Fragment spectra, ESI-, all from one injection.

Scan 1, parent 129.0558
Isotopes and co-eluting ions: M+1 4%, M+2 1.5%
[57.0340, 33] "C3H5O- (C3H4O2 lost)",[59.0133, 59] "C2H3O2- (C4H6O lost)",[60.0464, 3],[71.0135, 4] "C3H3O2- (C3H6O lost)",[83.0499, 6] "C5H7O- (CH2O2 lost)",[85.0294, 17] "C4H5O2- (C2H4O lost)",[85.0657, 23] "C5H9O- (CO2 lost)",[111.0453, 35] "C6H7O2- (H2O lost)",[129.0558, 100] "C6H9O3- (precursor)"
The ion is C6H9O3-. RT = 31.4 min

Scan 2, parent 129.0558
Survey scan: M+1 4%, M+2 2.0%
[57.0340, 39] "C3H5O- (C3H4O2 lost)",[59.0133, 58] "C2H3O2- (C4H6O lost)",[71.0135, 4] "C3H3O2- (C3H6O lost)",[83.0500, 11] "C5H7O- (CH2O2 lost)",[85.0293, 17] "C4H5O2- (C2H4O lost)",[85.0658, 30] "C5H9O- (CO2 lost)",[93.1196, 4],[111.0451, 31] "C6H7O2- (H2O lost)",[125.9807, 4],[126.0376, 4],[129.0558, 100] "C6H9O3- (precursor)"
The ion is C6H9O3-. RT = 31.6 min

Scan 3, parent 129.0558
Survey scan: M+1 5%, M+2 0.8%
[57.0340, 33] "C3H5O- (C3H4O2 lost)",[59.0133, 40] "C2H3O2- (C4H6O lost)",[67.0398, 3],[68.9977, 4] "C3HO2- (C3H8O lost)",[85.0293, 22] "C4H5O2- (C2H4O lost)",[85.0657, 21] "C5H9O- (CO2 lost)",[101.0478, 3],[107.0442, 3],[111.0453, 26] "C6H7O2- (H2O lost)",[124.0728, 3],[129.0558, 100] "C6H9O3- (precursor)"
The ion is C6H9O3-. RT = 31.7 min

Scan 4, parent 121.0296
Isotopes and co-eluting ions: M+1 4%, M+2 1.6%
[61.9231, 1],[64.9066, 1],[85.0469, 1],[88.9312, 1],[93.0345, 7] "C6H5O- (CO lost)",[99.0515, 1],[121.0296, 100] "C7H5O2- (precursor)"
Ion C7H5O2-, likely [M-H]- of C7H6O2; structure open. RT = 32.1 min.
Possible structures for C7H6O2 [M-H]- (probability): 3-Hydroxybenzaldehyde, O=Cc1cccc(O)c1 (0.30); 2-hydroxy-4-methylidenecyclohexa-2,5-dien-1-one, C=C1C=CC(=O)C(O)=C1 (0.05); 2-Hydroxybenzaldehyde, O=Cc1ccccc1O (0.04); none of these (0.61)

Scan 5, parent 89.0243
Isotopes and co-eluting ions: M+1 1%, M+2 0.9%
[56.9397, 2],[59.0133, 40] "C2H3O2- (CH2O lost)",[60.9926, 17] "CHO3- (C2H4 lost)",[61.9362, 2],[64.0777, 2],[70.9522, 1],[71.0134, 2] "C3H3O2- (H2O lost)",[89.0243, 100] "C3H5O3- (precursor)"
Ion C3H5O3-, likely [M-H]- of C3H6O3; structure open. RT = 32.2 min.
Possible structures for C3H6O3 [M-H]- (probability): 3-hydroxypropionic acid, O=C(O)CCO (0.49); Dihydroxyacetone, O=C(CO)CO (0.14); oxetane-2,2-diol, OC1(O)CCO1 (0.03); none of these (0.34)

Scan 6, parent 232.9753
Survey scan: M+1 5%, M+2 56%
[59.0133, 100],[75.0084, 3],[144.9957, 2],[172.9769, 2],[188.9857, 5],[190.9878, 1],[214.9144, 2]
Not annotated. RT = 32.3 min

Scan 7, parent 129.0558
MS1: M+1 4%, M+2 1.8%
[57.0340, 38] "C3H5O- (C3H4O2 lost)",[59.0133, 51] "C2H3O2- (C4H6O lost)",[68.0537, 4],[79.0076, 4],[83.0500, 9] "C5H7O- (CH2O2 lost)",[85.0293, 35] "C4H5O2- (C2H4O lost)",[85.0657, 29] "C5H9O- (CO2 lost)",[86.0417, 4],[111.0451, 28] "C6H7O2- (H2O lost)",[111.0709, 5],[111.1205, 4],[118.9335, 4],[129.0558, 100] "C6H9O3- (precursor)"
The ion is C6H9O3-. RT = 32.5 min

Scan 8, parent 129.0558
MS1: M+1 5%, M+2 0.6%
[57.0340, 23] "C3H5O- (C3H4O2 lost)",[59.0133, 50] "C2H3O2- (C4H6O lost)",[83.0500, 10] "C5H7O- (CH2O2 lost)",[85.0293, 17] "C4H5O2- (C2H4O lost)",[85.0657, 20] "C5H9O- (CO2 lost)",[87.0087, 4] "C3H3O3- (C3H6 lost)",[96.0418, 4],[111.0451, 24] "C6H7O2- (H2O lost)",[129.0559, 100] "C6H9O3- (precursor)"
The ion is C6H9O3-. RT = 32.6 min

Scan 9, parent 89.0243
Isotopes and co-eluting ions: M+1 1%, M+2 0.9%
[59.0133, 36] "C2H3O2- (CH2O lost)",[60.9926, 23] "CHO3- (C2H4 lost)",[72.0331, 2],[84.0916, 2],[89.0243, 100] "C3H5O3- (precursor)"
Ion C3H5O3-, likely [M-H]- of C3H6O3; structure open. RT = 32.7 min.
Possible structures for C3H6O3 [M-H]- (probability): 3-hydroxypropionic acid, O=C(O)CCO (0.08); oxetane-2,2-diol, OC1(O)CCO1 (0.05); Dihydroxyacetone, O=C(CO)CO (0.05); 3-(hydroxymethyl)oxiran-2-ol, OCC1OC1O (0.03); none of these (0.79)

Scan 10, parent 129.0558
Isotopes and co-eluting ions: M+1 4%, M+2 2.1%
[57.0340, 43] "C3H5O- (C3H4O2 lost)",[59.0133, 60] "C2H3O2- (C4H6O lost)",[71.0134, 6] "C3H3O2- (C3H6O lost)",[73.0292, 7] "C3H5O2- (C3H4O lost)",[83.0500, 9] "C5H7O- (CH2O2 lost)",[85.0293, 13] "C4H5O2- (C2H4O lost)",[85.0657, 32] "C5H9O- (CO2 lost)",[93.9416, 6],[93.9451, 5],[111.0453, 47] "C6H7O2- (H2O lost)",[129.0558, 100] "C6H9O3- (precursor)"
The ion is C6H9O3-. RT = 32.8 min

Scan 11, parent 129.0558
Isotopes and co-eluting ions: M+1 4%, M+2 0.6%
[57.0340, 24] "C3H5O- (C3H4O2 lost)",[57.9783, 3],[59.0133, 58] "C2H3O2- (C4H6O lost)",[71.0133, 4] "C3H3O2- (C3H6O lost)",[73.0291, 7] "C3H5O2- (C3H4O lost)",[76.9710, 4],[83.0500, 7] "C5H7O- (CH2O2 lost)",[85.0293, 24] "C4H5O2- (C2H4O lost)",[85.0657, 26] "C5H9O- (CO2 lost)",[87.0030, 4],[98.0598, 4],[111.0452, 33] "C6H7O2- (H2O lost)",[129.0559, 100] "C6H9O3- (precursor)"
The ion is C6H9O3-. RT = 32.9 min

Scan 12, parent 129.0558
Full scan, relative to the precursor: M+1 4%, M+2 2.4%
[57.0340, 29] "C3H5O- (C3H4O2 lost)",[59.0133, 56] "C2H3O2- (C4H6O lost)",[83.0500, 8] "C5H7O- (CH2O2 lost)",[85.0293, 33] "C4H5O2- (C2H4O lost)",[85.0657, 28] "C5H9O- (CO2 lost)",[102.1321, 4],[111.0452, 29] "C6H7O2- (H2O lost)",[129.0558, 100] "C6H9O3- (precursor)"
The ion is C6H9O3-. RT = 33.0 min

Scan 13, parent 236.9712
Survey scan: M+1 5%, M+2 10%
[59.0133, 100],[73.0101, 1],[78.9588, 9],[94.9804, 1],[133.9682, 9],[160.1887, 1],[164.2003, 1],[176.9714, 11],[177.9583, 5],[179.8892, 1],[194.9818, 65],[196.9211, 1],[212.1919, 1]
Not annotated. RT = 33.0 min

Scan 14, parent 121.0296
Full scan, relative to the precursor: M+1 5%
[51.0065, 1],[61.0859, 1],[68.0395, 1],[93.0345, 6] "C6H5O- (CO lost)",[112.8908, 1],[121.0296, 100] "C7H5O2- (precursor)"
Ion C7H5O2-, likely [M-H]- of C7H6O2; structure open. RT = 33.1 min.
Possible structures for C7H6O2 [M-H]- (probability): 3-Hydroxybenzaldehyde, O=Cc1cccc(O)c1 (0.30); 2-hydroxy-4-methylidenecyclohexa-2,5-dien-1-one, C=C1C=CC(=O)C(O)=C1 (0.05); 2-Hydroxybenzaldehyde, O=Cc1ccccc1O (0.04); none of these (0.61)

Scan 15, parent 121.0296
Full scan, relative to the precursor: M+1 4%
[65.0618, 1],[68.9031, 1],[93.0344, 3] "C6H5O- (CO lost)",[121.0296, 100] "C7H5O2- (precursor)"
Ion C7H5O2-, likely [M-H]- of C7H6O2; structure open. RT = 33.2 min.
Possible structures for C7H6O2 [M-H]- (probability): 3-Hydroxybenzaldehyde, O=Cc1cccc(O)c1 (0.30); 2-hydroxy-4-methylidenecyclohexa-2,5-dien-1-one, C=C1C=CC(=O)C(O)=C1 (0.05); 2-Hydroxybenzaldehyde, O=Cc1ccccc1O (0.04); none of these (0.61)

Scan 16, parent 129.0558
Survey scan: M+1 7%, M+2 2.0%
[57.0340, 34] "C3H5O- (C3H4O2 lost)",[59.0133, 59] "C2H3O2- (C4H6O lost)",[67.9785, 3],[71.0134, 5] "C3H3O2- (C3H6O lost)",[73.0290, 3] "C3H5O2- (C3H4O lost)",[83.0498, 7] "C5H7O- (CH2O2 lost)",[85.0294, 8] "C4H5O2- (C2H4O lost)",[85.0657, 31] "C5H9O- (CO2 lost)",[90.1001, 3],[111.0453, 34] "C6H7O2- (H2O lost)",[129.0559, 100] "C6H9O3- (precursor)"
The ion is C6H9O3-. RT = 33.2 min

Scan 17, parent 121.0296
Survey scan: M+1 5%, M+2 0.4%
[68.9733, 1],[79.9870, 1],[93.0344, 3] "C6H5O- (CO lost)",[121.0297, 100] "C7H5O2- (precursor)"
Ion C7H5O2-, likely [M-H]- of C7H6O2; structure open. RT = 33.3 min.
Possible structures for C7H6O2 [M-H]- (probability): 3-Hydroxybenzaldehyde, O=Cc1cccc(O)c1 (0.30); 2-hydroxy-4-methylidenecyclohexa-2,5-dien-1-one, C=C1C=CC(=O)C(O)=C1 (0.06); 2-Hydroxybenzaldehyde, O=Cc1ccccc1O (0.04); none of these (0.60)

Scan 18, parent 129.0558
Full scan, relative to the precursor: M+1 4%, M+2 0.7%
[57.0340, 31] "C3H5O- (C3H4O2 lost)",[59.0133, 57] "C2H3O2- (C4H6O lost)",[62.9825, 4],[83.0500, 6] "C5H7O- (CH2O2 lost)",[85.0293, 26] "C4H5O2- (C2H4O lost)",[85.0657, 32] "C5H9O- (CO2 lost)",[111.0453, 35] "C6H7O2- (H2O lost)",[129.0558, 100] "C6H9O3- (precursor)"
The ion is C6H9O3-. RT = 33.4 min

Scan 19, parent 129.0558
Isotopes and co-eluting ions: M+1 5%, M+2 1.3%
[57.0340, 26] "C3H5O- (C3H4O2 lost)",[59.0133, 45] "C2H3O2- (C4H6O lost)",[71.0134, 4] "C3H3O2- (C3H6O lost)",[73.0292, 4] "C3H5O2- (C3H4O lost)",[83.0500, 14] "C5H7O- (CH2O2 lost)",[85.0294, 8] "C4H5O2- (C2H4O lost)",[85.0657, 25] "C5H9O- (CO2 lost)",[111.0453, 32] "C6H7O2- (H2O lost)",[129.0558, 100] "C6H9O3- (precursor)"
The ion is C6H9O3-. RT = 33.6 min

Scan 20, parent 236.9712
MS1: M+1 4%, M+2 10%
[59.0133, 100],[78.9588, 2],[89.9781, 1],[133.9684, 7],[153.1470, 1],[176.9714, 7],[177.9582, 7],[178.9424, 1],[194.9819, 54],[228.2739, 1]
Unassigned. RT = 33.7 min

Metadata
Organism: Mus musculus
Instrument: Thermo Exactive Plus Orbitrap
Study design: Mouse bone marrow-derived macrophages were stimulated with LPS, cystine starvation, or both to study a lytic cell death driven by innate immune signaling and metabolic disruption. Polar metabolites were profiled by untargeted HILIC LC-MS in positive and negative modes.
Sample metadata: method: HILIC, negative mode; genotype: wild type; time: 9 h; treatment: cystine starvation; material: bone marrow-derived macrophages
Data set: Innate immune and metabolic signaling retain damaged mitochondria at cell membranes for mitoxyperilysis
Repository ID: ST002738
